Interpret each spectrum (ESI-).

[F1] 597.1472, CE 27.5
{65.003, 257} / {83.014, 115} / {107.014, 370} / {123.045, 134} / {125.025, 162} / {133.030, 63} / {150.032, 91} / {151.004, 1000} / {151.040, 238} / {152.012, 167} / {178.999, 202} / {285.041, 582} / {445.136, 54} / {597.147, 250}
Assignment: Likely formula C26H30O16 ([M-H]-, ion C26H29O16-). Class: Flavonoids.
Annotated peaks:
  m/z 597.147 precursor
  m/z 445.136 C19H25O12-
  m/z 285.041 C15H9O6-
  m/z 152.012 C7H4O4-•
  m/z 151.040 C8H7O3-
  m/z 133.030 C8H5O2-
  m/z 125.025 C6H5O3-
  m/z 123.045 C7H7O2-
  m/z 83.014 C4H3O2-
  m/z 65.003 C4HO-

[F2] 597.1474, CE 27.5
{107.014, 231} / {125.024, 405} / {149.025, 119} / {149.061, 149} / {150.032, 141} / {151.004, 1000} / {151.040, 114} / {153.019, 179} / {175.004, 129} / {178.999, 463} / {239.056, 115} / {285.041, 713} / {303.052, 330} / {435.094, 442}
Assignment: Likely formula C26H30O16 ([M-H]-, ion C26H29O16-). Class: Flavonoids.
Annotated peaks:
  m/z 435.094 C20H19O11-
  m/z 303.052 C15H11O7-
  m/z 285.041 C15H9O6-
  m/z 239.056 C11H11O6-
  m/z 153.019 C7H5O4-
  m/z 151.040 C8H7O3-
  m/z 150.032 C8H6O3-•
  m/z 149.061 C9H9O2-
  m/z 149.025 C8H5O3-
  m/z 125.024 C6H5O3-

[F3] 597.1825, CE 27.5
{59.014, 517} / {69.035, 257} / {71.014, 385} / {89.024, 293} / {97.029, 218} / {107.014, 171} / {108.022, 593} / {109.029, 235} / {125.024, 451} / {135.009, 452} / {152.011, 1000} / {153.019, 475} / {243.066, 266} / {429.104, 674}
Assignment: Likely formula C25H30O13 ([M+CH3COO]-, ion C27H33O15-).
Annotated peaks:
  m/z 429.104 C18H21O12-
  m/z 243.066 C14H11O4-
  m/z 153.019 C7H5O4-
  m/z 152.011 C7H4O4-•
  m/z 125.024 C6H5O3-
  m/z 109.029 C6H5O2-
  m/z 108.022 C6H4O2-•
  m/z 97.029 C5H5O2-
  m/z 89.024 C3H5O3-
  m/z 71.014 C3H3O2-
  m/z 69.035 C4H5O-
  m/z 59.014 C2H3O2-

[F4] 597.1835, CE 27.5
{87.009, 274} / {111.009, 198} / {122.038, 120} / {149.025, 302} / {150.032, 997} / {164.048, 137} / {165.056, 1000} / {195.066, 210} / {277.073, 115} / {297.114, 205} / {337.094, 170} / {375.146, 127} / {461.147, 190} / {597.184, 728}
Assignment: The ion is C27H33O15-.
Annotated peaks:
  m/z 597.184 precursor
  m/z 461.147 C23H25O10-
  m/z 375.146 C20H23O7-
  m/z 337.094 C16H17O8-
  m/z 297.114 C18H17O4-
  m/z 277.073 C14H13O6-
  m/z 195.066 C10H11O4-
  m/z 165.056 C9H9O3-
  m/z 164.048 C9H8O3-•
  m/z 150.032 C8H6O3-•
  m/z 149.025 C8H5O3-
  m/z 122.038 C7H6O2-•
  m/z 111.009 C5H3O3-
  m/z 87.009 C3H3O3-

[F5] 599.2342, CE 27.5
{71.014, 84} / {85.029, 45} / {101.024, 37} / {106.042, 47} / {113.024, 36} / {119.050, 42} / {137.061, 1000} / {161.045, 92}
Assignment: The ion is C28H39O14-. Class: Organooxygen compounds.
Annotated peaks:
  m/z 161.045 C6H9O5-
  m/z 137.061 C8H9O2-
  m/z 119.050 C8H7O-
  m/z 85.029 C4H5O2-
  m/z 71.014 C3H3O2-

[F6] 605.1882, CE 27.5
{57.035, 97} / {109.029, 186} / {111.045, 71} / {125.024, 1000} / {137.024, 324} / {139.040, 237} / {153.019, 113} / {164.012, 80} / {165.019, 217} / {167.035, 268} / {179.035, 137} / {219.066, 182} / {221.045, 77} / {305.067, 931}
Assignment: Level 4: C29H34O14 | [M-H]-.
Annotated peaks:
  m/z 305.067 C15H13O7-
  m/z 221.045 C11H9O5-
  m/z 219.066 C12H11O4-
  m/z 179.035 C9H7O4-
  m/z 167.035 C8H7O4-
  m/z 165.019 C8H5O4-
  m/z 153.019 C7H5O4-
  m/z 139.040 C7H7O3-
  m/z 137.024 C7H5O3-
  m/z 125.024 C6H5O3-
  m/z 111.045 C6H7O2-
  m/z 109.029 C6H5O2-
  m/z 57.035 C3H5O-

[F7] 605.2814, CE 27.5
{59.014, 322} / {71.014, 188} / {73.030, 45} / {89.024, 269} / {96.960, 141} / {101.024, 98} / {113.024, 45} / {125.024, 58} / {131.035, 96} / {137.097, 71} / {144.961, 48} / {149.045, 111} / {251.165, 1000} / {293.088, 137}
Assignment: The ion is C28H45O14-.
Annotated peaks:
  m/z 293.088 C11H17O9-
  m/z 251.165 C15H23O3-
  m/z 149.045 C5H9O5-
  m/z 137.097 C9H13O-
  m/z 131.035 C5H7O4-
  m/z 125.024 C6H5O3-
  m/z 113.024 C5H5O3-
  m/z 101.024 C4H5O3-
  m/z 89.024 C3H5O3-
  m/z 73.030 C3H5O2-
  m/z 71.014 C3H3O2-
  m/z 59.014 C2H3O2-

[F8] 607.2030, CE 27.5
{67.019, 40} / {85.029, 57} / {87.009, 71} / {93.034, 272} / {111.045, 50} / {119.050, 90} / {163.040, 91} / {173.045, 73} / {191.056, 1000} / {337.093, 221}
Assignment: Formula C29H36O14 ([M-H]-), rings plus double bonds: 12. No structure assigned.
Annotated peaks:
  m/z 337.093 C16H17O8-
  m/z 191.056 C7H11O6-
  m/z 173.045 C7H9O5-
  m/z 163.040 C9H7O3-
  m/z 119.050 C8H7O-
  m/z 111.045 C6H7O2-
  m/z 93.034 C6H5O-
  m/z 87.009 C3H3O3-
  m/z 85.029 C4H5O2-
  m/z 67.019 C4H3O-

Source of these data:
Organism listed for the study: Illicium henryi
MS platform: Q Exactive
Dataset: Reference metabolome of Illicium henryi, several tissues, redundant spectra removed
